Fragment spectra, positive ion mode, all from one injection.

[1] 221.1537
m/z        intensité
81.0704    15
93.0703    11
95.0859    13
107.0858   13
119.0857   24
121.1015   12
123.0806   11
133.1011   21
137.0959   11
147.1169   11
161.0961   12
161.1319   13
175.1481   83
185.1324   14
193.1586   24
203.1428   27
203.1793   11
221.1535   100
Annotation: The ion is C14H21O2+. Eluted at 563 s.
Fragment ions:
  81.0704: C6H9+
  93.0703: C7H9+
  95.0859: C7H11+
  107.0858: C8H11+
  119.0857: C9H11+
  121.1015: C9H13+
  123.0806: C8H11O+ (loss of C6H10O)
  133.1011: C10H13+ (loss of C4H8O2)
  137.0959: C9H13O+ (loss of C5H8O)
  147.1169: C11H15+ (loss of C3H6O2)
  161.0961: C11H13O+ (loss of C3H8O)
  175.1481: C13H19+ (loss of CH2O2)
  185.1324: C14H17+ (loss of 2 H2O)
  193.1586: C13H21O+ (loss of CO)
  203.1428: C14H19O+ (loss of H2O)
  221.1535: precursor

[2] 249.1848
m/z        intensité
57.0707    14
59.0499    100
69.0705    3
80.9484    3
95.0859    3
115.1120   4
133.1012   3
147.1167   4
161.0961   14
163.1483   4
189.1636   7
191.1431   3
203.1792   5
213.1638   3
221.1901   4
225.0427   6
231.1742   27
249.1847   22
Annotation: The ion is C16H25O2+. Eluted at 573 s.
Fragment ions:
  57.0707: C4H9+
  59.0499: C3H7O+
  147.1167: C11H15+
  161.0961: C11H13O+ (loss of C5H12O)
  163.1483: C12H19+ (loss of C4H6O2)
  189.1636: C14H21+ (loss of C2H4O2)
  203.1792: C15H23+ (loss of CH2O2)
  231.1742: C16H23O+ (loss of H2O)
  249.1847: precursor

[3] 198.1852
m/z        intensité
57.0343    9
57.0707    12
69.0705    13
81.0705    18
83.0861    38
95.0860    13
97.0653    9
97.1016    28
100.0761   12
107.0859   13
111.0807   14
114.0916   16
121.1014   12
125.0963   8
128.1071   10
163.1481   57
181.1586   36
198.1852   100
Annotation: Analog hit: 12-Hydroxy lauric acid | O=C(O)CCCCCCCCCCCO | [M+H-H2O]+ | delta -0.9840 | +HN -O. Ion formula C12H24NO+. Most simply O replaced by NH (such as acid to amide), position undetermined. The formula is firmer than the structure. Eluted at 566 s.
Fragment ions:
  57.0343: C3H5O+
  57.0707: C4H9+
  69.0705: C5H9+
  81.0705: C6H9+
  83.0861: C6H11+
  95.0860: C7H11+
  97.0653: C6H9O+
  97.1016: C7H13+
  100.0761: C5H10NO+ (loss of C7H14)
  107.0859: C8H11+ (loss of C4H13NO)
  111.0807: C7H11O+ (loss of C5H13N)
  114.0916: C6H12NO+ (loss of C6H12)
  121.1014: C9H13+ (loss of C3H11NO)
  125.0963: C8H13O+ (loss of C4H11N)
  128.1071: C7H14NO+ (loss of C5H10)
  163.1481: C12H19+ (loss of H2O + NH3)
  181.1586: C12H21O+ (loss of NH3)
  198.1852: precursor

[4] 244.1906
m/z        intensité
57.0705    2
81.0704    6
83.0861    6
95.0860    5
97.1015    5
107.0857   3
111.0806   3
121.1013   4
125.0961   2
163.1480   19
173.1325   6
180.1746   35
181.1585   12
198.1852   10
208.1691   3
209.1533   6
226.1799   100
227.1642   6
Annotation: C13H26NO3+; most likely C13H25NO3 as [M+H]+. No structure assigned. Eluted at 569 s.
Chance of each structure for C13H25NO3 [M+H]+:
  21% 13-amino-13-oxotridecanoic acid, NC(=O)CCCCCCCCCCCC(=O)O (in silico)
  79% something else
Fragment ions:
  81.0704: C6H9+
  83.0861: C6H11+
  95.0860: C7H11+
  97.1015: C7H13+
  163.1480: C12H19+ (loss of CH7NO3)
  173.1325: C13H17+ (loss of H9NO3)
  180.1746: C12H22N+ (loss of CH2O2 + H2O)
  181.1585: C12H21O+ (loss of CH5NO2)
  198.1852: C12H24NO+ (loss of CH2O2)
  209.1533: C13H21O2+ (loss of H2O + NH3)
  226.1799: C13H24NO2+ (loss of H2O)
  227.1642: C13H23O3+ (loss of NH3)

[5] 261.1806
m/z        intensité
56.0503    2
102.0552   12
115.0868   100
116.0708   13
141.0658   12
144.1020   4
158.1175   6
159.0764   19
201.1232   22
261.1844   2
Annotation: The ion is C12H25N2O4+. Eluted at 556 s.
Fragment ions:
  102.0552: C4H8NO2+
  115.0868: C5H11N2O+
  116.0708: C5H10NO2+
  141.0658: C6H9N2O2+
  144.1020: C7H14NO2+
  158.1175: C8H16NO2+
  159.0764: C6H11N2O3+
  201.1232: C9H17N2O3+ (loss of C3H8O)
  261.1844: precursor

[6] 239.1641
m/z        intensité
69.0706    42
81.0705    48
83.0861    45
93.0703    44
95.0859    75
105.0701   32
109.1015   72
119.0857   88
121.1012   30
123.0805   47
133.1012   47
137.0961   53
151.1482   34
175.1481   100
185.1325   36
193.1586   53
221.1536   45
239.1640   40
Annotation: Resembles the [M+H-H2O]+ spectrum of FA 13:1;O2 (m/z 227.1642); the precursor differs by +C. Ion formula C14H23O3+. The scaffold is a hypothesis. Eluted at 576 s.
Fragment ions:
  69.0706: C5H9+
  81.0705: C6H9+
  83.0861: C6H11+
  93.0703: C7H9+
  95.0859: C7H11+
  105.0701: C8H9+
  109.1015: C8H13+
  119.0857: C9H11+
  121.1012: C9H13+
  123.0805: C8H11O+
  133.1012: C10H13+
  137.0961: C9H13O+
  175.1481: C13H19+ (loss of CH2O2 + H2O)
  193.1586: C13H21O+ (loss of CH2O2)
  239.1640: precursor

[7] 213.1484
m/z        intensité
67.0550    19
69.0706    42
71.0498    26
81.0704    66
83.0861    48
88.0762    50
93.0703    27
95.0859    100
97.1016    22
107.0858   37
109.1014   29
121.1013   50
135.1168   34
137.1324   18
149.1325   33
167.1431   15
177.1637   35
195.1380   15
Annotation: The ion is C12H21O3+. Eluted at 579 s.
Fragment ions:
  67.0550: C5H7+
  69.0706: C5H9+
  71.0498: C4H7O+
  81.0704: C6H9+
  83.0861: C6H11+
  93.0703: C7H9+
  95.0859: C7H11+
  97.1016: C7H13+
  107.0858: C8H11+
  109.1014: C8H13+
  121.1013: C9H13+ (loss of C3H8O3)
  135.1168: C10H15+ (loss of C2H6O3)
  137.1324: C10H17+ (loss of C2H4O3)
  149.1325: C11H17+ (loss of CH2O2 + H2O)
  167.1431: C11H19O+ (loss of CH2O2)
  195.1380: C12H19O2+ (loss of H2O)

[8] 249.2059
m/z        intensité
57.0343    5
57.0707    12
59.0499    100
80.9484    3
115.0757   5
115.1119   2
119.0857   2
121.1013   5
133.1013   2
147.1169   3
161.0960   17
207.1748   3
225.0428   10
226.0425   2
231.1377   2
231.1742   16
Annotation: C13H29O4+; most likely C13H28O4 as [M+H]+. No structure assigned. Eluted at 553 s.
Fragment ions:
  57.0343: C3H5O+
  57.0707: C4H9+
  59.0499: C3H7O+
  115.0757: C6H11O2+
  121.1013: C9H13+

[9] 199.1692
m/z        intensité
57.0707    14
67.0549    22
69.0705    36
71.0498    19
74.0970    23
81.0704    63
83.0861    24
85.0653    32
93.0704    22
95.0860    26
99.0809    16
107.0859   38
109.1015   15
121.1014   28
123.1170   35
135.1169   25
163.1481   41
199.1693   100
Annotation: C12H23O2+; most likely C12H22O2 as [M+H]+. No structure assigned. Eluted at 555 s.
Fragment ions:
  57.0707: C4H9+
  67.0549: C5H7+
  69.0705: C5H9+
  71.0498: C4H7O+
  81.0704: C6H9+
  83.0861: C6H11+
  85.0653: C5H9O+
  93.0704: C7H9+
  95.0860: C7H11+
  99.0809: C6H11O+
  107.0859: C8H11+ (loss of C4H12O2)
  109.1015: C8H13+ (loss of C4H10O2)
  121.1014: C9H13+ (loss of C3H10O2)
  123.1170: C9H15+ (loss of C3H8O2)
  135.1169: C10H15+ (loss of C2H8O2)
  163.1481: C12H19+ (loss of 2 H2O)
  199.1693: precursor

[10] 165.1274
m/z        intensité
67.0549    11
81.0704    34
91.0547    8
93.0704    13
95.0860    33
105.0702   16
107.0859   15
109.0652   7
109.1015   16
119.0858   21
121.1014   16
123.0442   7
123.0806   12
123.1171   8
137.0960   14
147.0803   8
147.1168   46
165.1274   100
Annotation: The ion is C11H17O+. Eluted at 539 s.
Fragment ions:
  67.0549: C5H7+ (loss of C6H10O)
  81.0704: C6H9+ (loss of C5H8O)
  91.0547: C7H7+ (loss of C4H10O)
  93.0704: C7H9+ (loss of C4H8O)
  95.0860: C7H11+ (loss of C4H6O)
  105.0702: C8H9+ (loss of C3H8O)
  107.0859: C8H11+ (loss of C3H6O)
  109.0652: C7H9O+ (loss of C4H8)
  109.1015: C8H13+ (loss of C3H4O)
  119.0858: C9H11+ (loss of C2H6O)
  121.1014: C9H13+ (loss of C2H4O)
  123.0806: C8H11O+ (loss of C3H6)
  123.1171: C9H15+ (loss of C2H2O)
  137.0960: C9H13O+ (loss of C2H4)
  147.1168: C11H15+ (loss of H2O)
  165.1274: precursor

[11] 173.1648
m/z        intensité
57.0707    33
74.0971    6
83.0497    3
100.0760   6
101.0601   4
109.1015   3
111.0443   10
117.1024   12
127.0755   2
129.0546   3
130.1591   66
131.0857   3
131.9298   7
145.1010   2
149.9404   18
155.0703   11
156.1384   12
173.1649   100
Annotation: C9H21N2O+; most likely C9H20N2O as [M+H]+. No structure assigned. Likely class: Organic carbonic acids and derivatives. Eluted at 543 s.
Chance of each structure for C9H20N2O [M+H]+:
  26% 1,1-dibutylurea, CCCCN(CCCC)C(N)=O
  74% something else
Fragment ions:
  57.0707: C4H9+
  74.0971: C4H12N+ (loss of C5H9NO)
  100.0760: C5H10NO+ (loss of C4H11N)
  109.1015: C8H13+ (loss of CH8N2O)
  117.1024: C5H13N2O+ (loss of C4H8)
  130.1591: C8H20N+ (loss of HNCO)
  156.1384: C9H18NO+ (loss of NH3)
  173.1649: precursor

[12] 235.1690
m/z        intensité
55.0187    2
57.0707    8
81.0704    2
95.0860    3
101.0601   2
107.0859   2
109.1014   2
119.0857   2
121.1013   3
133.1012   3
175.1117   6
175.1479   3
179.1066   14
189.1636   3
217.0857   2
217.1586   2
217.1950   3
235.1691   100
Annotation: The ion is C15H23O2+. Eluted at 569 s.
Fragment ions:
  55.0187: C3H3O+
  57.0707: C4H9+
  81.0704: C6H9+
  95.0860: C7H11+
  101.0601: C5H9O2+
  107.0859: C8H11+
  109.1014: C8H13+
  119.0857: C9H11+
  121.1013: C9H13+
  133.1012: C10H13+
  175.1117: C12H15O+ (loss of C3H8O)
  175.1479: C13H19+ (loss of C2H4O2)
  179.1066: C11H15O2+ (loss of C4H8)
  189.1636: C14H21+ (loss of CH2O2)
  217.1586: C15H21O+ (loss of H2O)
  235.1691: precursor

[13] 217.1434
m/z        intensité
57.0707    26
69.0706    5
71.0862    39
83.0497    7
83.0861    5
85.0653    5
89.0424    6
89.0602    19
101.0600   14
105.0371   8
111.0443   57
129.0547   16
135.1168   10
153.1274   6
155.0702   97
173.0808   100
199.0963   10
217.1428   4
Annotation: C11H21O4+; most likely C11H20O4 as [M+H]+. No structure assigned. Eluted at 559 s.
Fragment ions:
  57.0707: C4H9+
  69.0706: C5H9+
  71.0862: C5H11+
  83.0497: C5H7O+
  83.0861: C6H11+
  85.0653: C5H9O+
  89.0602: C4H9O2+
  101.0600: C5H9O2+
  111.0443: C6H7O2+
  129.0547: C6H9O3+ (loss of C5H12O)
  135.1168: C10H15+ (loss of CH6O4)
  153.1274: C10H17O+ (loss of CH2O2 + H2O)
  155.0702: C8H11O3+ (loss of C3H10O)
  173.0808: C8H13O4+ (loss of C3H8)
  217.1428: precursor

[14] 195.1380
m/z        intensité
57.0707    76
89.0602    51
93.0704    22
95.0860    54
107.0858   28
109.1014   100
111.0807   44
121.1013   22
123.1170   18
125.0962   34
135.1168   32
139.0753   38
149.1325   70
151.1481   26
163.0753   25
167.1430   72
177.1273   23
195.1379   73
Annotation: The ion is C12H19O2+. Eluted at 572 s.
Fragment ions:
  57.0707: C4H9+
  93.0704: C7H9+
  95.0860: C7H11+
  107.0858: C8H11+ (loss of C4H8O2)
  109.1014: C8H13+ (loss of C4H6O2)
  111.0807: C7H11O+ (loss of C5H8O)
  121.1013: C9H13+ (loss of C3H6O2)
  123.1170: C9H15+ (loss of C3H4O2)
  125.0962: C8H13O+ (loss of C4H6O)
  135.1168: C10H15+ (loss of C2H4O2)
  139.0753: C8H11O2+ (loss of C4H8)
  149.1325: C11H17+ (loss of CH2O2)
  151.1481: C11H19+ (loss of CO2)
  167.1430: C11H19O+ (loss of CO)
  177.1273: C12H17O+ (loss of H2O)
  195.1379: precursor

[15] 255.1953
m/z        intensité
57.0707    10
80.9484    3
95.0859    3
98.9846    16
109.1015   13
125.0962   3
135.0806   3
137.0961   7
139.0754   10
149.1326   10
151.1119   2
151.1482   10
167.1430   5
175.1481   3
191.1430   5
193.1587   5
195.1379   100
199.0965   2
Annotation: The ion is C15H27O3+. Eluted at 573 s.
Fragment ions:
  57.0707: C4H9+
  109.1015: C8H13+
  137.0961: C9H13O+
  139.0754: C8H11O2+
  149.1326: C11H17+
  151.1482: C11H19+
  167.1430: C11H19O+ (loss of C4H8O2)
  191.1430: C13H19O+ (loss of C2H8O2)
  193.1587: C13H21O+ (loss of C2H6O2)
  195.1379: C12H19O2+ (loss of C3H8O)

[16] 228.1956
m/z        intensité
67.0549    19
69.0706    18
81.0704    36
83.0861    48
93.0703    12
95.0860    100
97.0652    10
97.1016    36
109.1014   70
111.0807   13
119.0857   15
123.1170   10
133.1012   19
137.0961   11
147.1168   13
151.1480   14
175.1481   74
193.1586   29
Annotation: The ion is C13H26NO2+. Eluted at 552 s.
Fragment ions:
  67.0549: C5H7+
  69.0706: C5H9+
  81.0704: C6H9+
  83.0861: C6H11+
  93.0703: C7H9+
  95.0860: C7H11+
  97.0652: C6H9O+
  97.1016: C7H13+
  109.1014: C8H13+
  111.0807: C7H11O+
  119.0857: C9H11+
  123.1170: C9H15+
  133.1012: C10H13+ (loss of C3H13NO2)
  147.1168: C11H15+ (loss of C2H11NO2)
  151.1480: C11H19+ (loss of C2H7NO2)
  175.1481: C13H19+ (loss of 2 H2O + NH3)
  193.1586: C13H21O+ (loss of H2O + NH3)

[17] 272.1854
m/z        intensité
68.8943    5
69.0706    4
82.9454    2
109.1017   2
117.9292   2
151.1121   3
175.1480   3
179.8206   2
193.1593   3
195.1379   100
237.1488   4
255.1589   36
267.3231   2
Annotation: The ion is C14H26NO4+. Eluted at 556 s.
Fragment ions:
  195.1379: C12H19O2+ (loss of C2H7NO2)
  237.1488: C14H21O3+ (loss of H2O + NH3)
  255.1589: C14H23O4+ (loss of NH3)

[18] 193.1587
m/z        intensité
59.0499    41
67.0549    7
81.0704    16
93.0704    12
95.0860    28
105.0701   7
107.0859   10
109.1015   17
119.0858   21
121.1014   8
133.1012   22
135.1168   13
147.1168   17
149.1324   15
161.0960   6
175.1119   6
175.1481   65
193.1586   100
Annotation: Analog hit: 12-Hydroxy lauric acid | O=C(O)CCCCCCCCCCCO | [M+H-2H2O]+ | delta +12.0000 | +C. That gives C13H21O+. Treat the relationship as a lead only. Eluted at 579 s.
Fragment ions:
  59.0499: C3H7O+
  67.0549: C5H7+
  81.0704: C6H9+
  93.0704: C7H9+
  95.0860: C7H11+ (loss of C6H10O)
  105.0701: C8H9+ (loss of C5H12O)
  107.0859: C8H11+ (loss of C5H10O)
  109.1015: C8H13+ (loss of C5H8O)
  119.0858: C9H11+ (loss of C4H10O)
  121.1014: C9H13+ (loss of C4H8O)
  133.1012: C10H13+ (loss of C3H8O)
  135.1168: C10H15+ (loss of C3H6O)
  147.1168: C11H15+ (loss of C2H6O)
  149.1324: C11H17+ (loss of C2H4O)
  175.1481: C13H19+ (loss of H2O)
  193.1586: precursor

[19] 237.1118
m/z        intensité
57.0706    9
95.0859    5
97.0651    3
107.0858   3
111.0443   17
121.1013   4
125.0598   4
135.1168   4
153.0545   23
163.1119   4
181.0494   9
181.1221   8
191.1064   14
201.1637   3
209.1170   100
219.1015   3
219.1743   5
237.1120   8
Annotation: The ion is C13H17O4+. Eluted at 592 s.
Fragment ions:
  57.0706: C4H9+
  95.0859: C7H11+
  111.0443: C6H7O2+
  121.1013: C9H13+
  125.0598: C7H9O2+
  153.0545: C8H9O3+ (loss of C5H8O)
  163.1119: C11H15O+ (loss of C2H2O3)
  181.0494: C9H9O4+ (loss of C4H8)
  181.1221: C11H17O2+ (loss of C2O2)
  191.1064: C12H15O2+ (loss of CH2O2)
  209.1170: C12H17O3+ (loss of CO)
  237.1120: precursor

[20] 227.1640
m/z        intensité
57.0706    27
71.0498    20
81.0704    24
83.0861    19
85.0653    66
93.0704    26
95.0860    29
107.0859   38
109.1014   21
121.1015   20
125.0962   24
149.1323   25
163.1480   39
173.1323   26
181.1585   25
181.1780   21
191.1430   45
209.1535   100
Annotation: The ion is C13H23O3+. Eluted at 539 s.
Fragment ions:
  57.0706: C4H9+
  71.0498: C4H7O+
  81.0704: C6H9+
  83.0861: C6H11+
  85.0653: C5H9O+
  93.0704: C7H9+
  95.0860: C7H11+
  107.0859: C8H11+
  109.1014: C8H13+
  121.1015: C9H13+
  125.0962: C8H13O+
  149.1323: C11H17+ (loss of C2H6O3)
  163.1480: C12H19+ (loss of CH2O2 + H2O)
  173.1323: C13H17+ (loss of 3 H2O)
  181.1585: C12H21O+ (loss of CH2O2)
  191.1430: C13H19O+ (loss of 2 H2O)
  209.1535: C13H21O2+ (loss of H2O)

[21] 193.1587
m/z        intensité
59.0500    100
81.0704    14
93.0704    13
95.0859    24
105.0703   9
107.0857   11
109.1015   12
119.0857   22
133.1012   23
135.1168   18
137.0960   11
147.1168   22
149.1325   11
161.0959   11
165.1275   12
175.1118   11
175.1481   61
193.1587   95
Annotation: The ion is C13H21O+. Eluted at 546 s.
Fragment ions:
  59.0500: C3H7O+
  81.0704: C6H9+
  93.0704: C7H9+
  95.0859: C7H11+ (loss of C6H10O)
  105.0703: C8H9+ (loss of C5H12O)
  107.0857: C8H11+ (loss of C5H10O)
  109.1015: C8H13+ (loss of C5H8O)
  119.0857: C9H11+ (loss of C4H10O)
  133.1012: C10H13+ (loss of C3H8O)
  135.1168: C10H15+ (loss of C3H6O)
  137.0960: C9H13O+ (loss of C4H8)
  147.1168: C11H15+ (loss of C2H6O)
  149.1325: C11H17+ (loss of C2H4O)
  165.1275: C11H17O+ (loss of C2H4)
  175.1481: C13H19+ (loss of H2O)
  193.1587: precursor

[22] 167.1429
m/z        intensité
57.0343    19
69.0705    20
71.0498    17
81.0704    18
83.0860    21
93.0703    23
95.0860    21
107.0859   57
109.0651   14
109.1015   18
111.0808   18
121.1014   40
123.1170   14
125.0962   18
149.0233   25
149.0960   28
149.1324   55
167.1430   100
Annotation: The ion is C11H19O+. Possibly formed in the source. Eluted at 539 s.
Fragment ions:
  57.0343: C3H5O+
  69.0705: C5H9+ (loss of C6H10O)
  71.0498: C4H7O+ (loss of C7H12)
  81.0704: C6H9+ (loss of C5H10O)
  83.0860: C6H11+ (loss of C5H8O)
  93.0703: C7H9+ (loss of C4H10O)
  95.0860: C7H11+ (loss of C4H8O)
  107.0859: C8H11+ (loss of C3H8O)
  109.0651: C7H9O+ (loss of C4H10)
  109.1015: C8H13+ (loss of C3H6O)
  111.0808: C7H11O+ (loss of C4H8)
  121.1014: C9H13+ (loss of C2H6O)
  123.1170: C9H15+ (loss of C2H4O)
  125.0962: C8H13O+ (loss of C3H6)
  149.1324: C11H17+ (loss of H2O)
  167.1430: precursor

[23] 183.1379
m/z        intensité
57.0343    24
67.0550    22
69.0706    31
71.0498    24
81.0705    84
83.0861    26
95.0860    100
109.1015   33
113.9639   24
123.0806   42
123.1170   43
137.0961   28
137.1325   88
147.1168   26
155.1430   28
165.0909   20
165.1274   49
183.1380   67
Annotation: C11H19O2+; most likely C11H18O2 as [M+H]+. No structure assigned. Eluted at 565 s.
Fragment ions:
  57.0343: C3H5O+
  67.0550: C5H7+
  69.0706: C5H9+
  71.0498: C4H7O+
  81.0705: C6H9+
  83.0861: C6H11+
  95.0860: C7H11+ (loss of C4H8O2)
  109.1015: C8H13+ (loss of C3H6O2)
  123.0806: C8H11O+ (loss of C3H8O)
  123.1170: C9H15+ (loss of C2H4O2)
  137.0961: C9H13O+ (loss of C2H6O)
  137.1325: C10H17+ (loss of CH2O2)
  147.1168: C11H15+ (loss of 2 H2O)
  155.1430: C10H19O+ (loss of CO)
  165.1274: C11H17O+ (loss of H2O)
  183.1380: precursor

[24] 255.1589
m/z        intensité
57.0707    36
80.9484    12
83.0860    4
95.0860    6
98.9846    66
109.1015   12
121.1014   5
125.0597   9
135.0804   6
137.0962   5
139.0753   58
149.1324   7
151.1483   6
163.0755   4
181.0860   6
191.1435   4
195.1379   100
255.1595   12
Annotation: The ion is C14H23O4+. Eluted at 565 s.
Fragment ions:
  57.0707: C4H9+
  83.0860: C6H11+
  95.0860: C7H11+
  109.1015: C8H13+
  121.1014: C9H13+
  125.0597: C7H9O2+
  135.0804: C9H11O+
  137.0962: C9H13O+
  139.0753: C8H11O2+
  149.1324: C11H17+
  151.1483: C11H19+
  181.0860: C10H13O3+ (loss of C4H10O)
  191.1435: C13H19O+ (loss of CH2O2 + H2O)
  195.1379: C12H19O2+ (loss of C2H4O2)
  255.1595: precursor

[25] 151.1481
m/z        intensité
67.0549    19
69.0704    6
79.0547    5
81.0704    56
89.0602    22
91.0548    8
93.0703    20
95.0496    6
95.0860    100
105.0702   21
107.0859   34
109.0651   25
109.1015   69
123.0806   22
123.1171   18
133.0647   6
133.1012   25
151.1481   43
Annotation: The ion is C11H19+. Eluted at 556 s.
Fragment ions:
  67.0549: C5H7+ (loss of C6H12)
  69.0704: C5H9+ (loss of C6H10)
  79.0547: C6H7+ (loss of C5H12)
  81.0704: C6H9+ (loss of C5H10)
  93.0703: C7H9+ (loss of C4H10)
  95.0860: C7H11+ (loss of C4H8)
  107.0859: C8H11+ (loss of C3H8)
  109.1015: C8H13+ (loss of C3H6)
  123.1171: C9H15+ (loss of C2H4)
  151.1481: precursor

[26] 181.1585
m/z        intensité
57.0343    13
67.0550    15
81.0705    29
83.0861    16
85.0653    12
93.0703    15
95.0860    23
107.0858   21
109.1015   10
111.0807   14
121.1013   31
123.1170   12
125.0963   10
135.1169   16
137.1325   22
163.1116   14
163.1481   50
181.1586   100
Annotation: The ion is C12H21O+. Eluted at 585 s.
Fragment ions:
  57.0343: C3H5O+
  67.0550: C5H7+
  81.0705: C6H9+
  83.0861: C6H11+ (loss of C6H10O)
  85.0653: C5H9O+ (loss of C7H12)
  93.0703: C7H9+ (loss of C5H12O)
  95.0860: C7H11+ (loss of C5H10O)
  107.0858: C8H11+ (loss of C4H10O)
  109.1015: C8H13+ (loss of C4H8O)
  111.0807: C7H11O+ (loss of C5H10)
  121.1013: C9H13+ (loss of C3H8O)
  123.1170: C9H15+ (loss of C3H6O)
  125.0963: C8H13O+ (loss of C4H8)
  135.1169: C10H15+ (loss of C2H6O)
  137.1325: C10H17+ (loss of C2H4O)
  163.1481: C12H19+ (loss of H2O)
  181.1586: precursor

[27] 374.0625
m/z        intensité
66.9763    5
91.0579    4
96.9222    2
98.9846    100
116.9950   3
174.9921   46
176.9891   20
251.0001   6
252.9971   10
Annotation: Unknown. Eluted at 586 s.

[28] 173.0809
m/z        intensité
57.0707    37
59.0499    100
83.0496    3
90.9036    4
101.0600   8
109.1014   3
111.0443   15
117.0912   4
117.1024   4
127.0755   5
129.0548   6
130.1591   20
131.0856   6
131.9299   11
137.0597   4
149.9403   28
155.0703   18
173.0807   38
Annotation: The ion is C8H13O4+. Eluted at 569 s.
Fragment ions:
  57.0707: C4H9+
  59.0499: C3H7O+
  101.0600: C5H9O2+ (loss of C3H4O2)
  111.0443: C6H7O2+ (loss of C2H6O2)
  127.0755: C7H11O2+ (loss of CH2O2)
  129.0548: C6H9O3+ (loss of C2H4O)
  155.0703: C8H11O3+ (loss of H2O)
  173.0807: precursor

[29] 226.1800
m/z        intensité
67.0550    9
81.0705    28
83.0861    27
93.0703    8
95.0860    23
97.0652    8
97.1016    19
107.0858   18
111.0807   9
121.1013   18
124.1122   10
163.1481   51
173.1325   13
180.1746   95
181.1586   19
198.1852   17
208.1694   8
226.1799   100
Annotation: The ion is C13H24NO2+. Eluted at 566 s.
Fragment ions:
  67.0550: C5H7+
  81.0705: C6H9+
  83.0861: C6H11+
  93.0703: C7H9+
  95.0860: C7H11+
  97.0652: C6H9O+
  97.1016: C7H13+
  107.0858: C8H11+
  111.0807: C7H11O+
  121.1013: C9H13+
  124.1122: C8H14N+
  163.1481: C12H19+ (loss of CH5NO2)
  173.1325: C13H17+ (loss of 2 H2O + NH3)
  180.1746: C12H22N+ (loss of CH2O2)
  181.1586: C12H21O+ (loss of CH3NO)
  198.1852: C12H24NO+ (loss of CO)
  208.1694: C13H22NO+ (loss of H2O)
  226.1799: precursor

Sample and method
Mass spectrometer: Q Exactive
Study design: Spatial metabolomics of deep-sea mussel gill tissue hosting intracellular symbiotic bacteria. The UPLC-MS/MS assay profiles gill filament extracts from several Bathymodiolus and related mussel species, alongside blanks.
Run type: blank
Study: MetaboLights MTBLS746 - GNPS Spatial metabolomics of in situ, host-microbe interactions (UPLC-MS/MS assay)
